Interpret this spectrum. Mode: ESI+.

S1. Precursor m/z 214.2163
214.217: 100 "C13H28NO+ (precursor)"; 57.070: 42 "C4H9+"; 71.086: 25 "C5H11+"; 133.017: 23; 177.043: 17; 151.028: 14;
85.101: 13 "C6H13+"; 56.965: 13; 95.085: 11 "C7H11+"; 133.033: 8; 109.101: 6 "C8H13+"; 70.981: 5;
81.070: 4 "C6H9+"; 67.054: 4 "C5H7+"; 195.054: 3; 203.023: 3; 83.086: 3 "C6H11+"; 88.991: 2;
55.055: 2 "C4H7+"; 120.025: 2; 126.055: 2; 69.070: 2
Interpretation: Ion formula C13H28NO+; adduct and structure open. Elutes at 6.6 min.

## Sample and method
Source: Homo sapiens
Mass spectrometer: Q Exactive
Study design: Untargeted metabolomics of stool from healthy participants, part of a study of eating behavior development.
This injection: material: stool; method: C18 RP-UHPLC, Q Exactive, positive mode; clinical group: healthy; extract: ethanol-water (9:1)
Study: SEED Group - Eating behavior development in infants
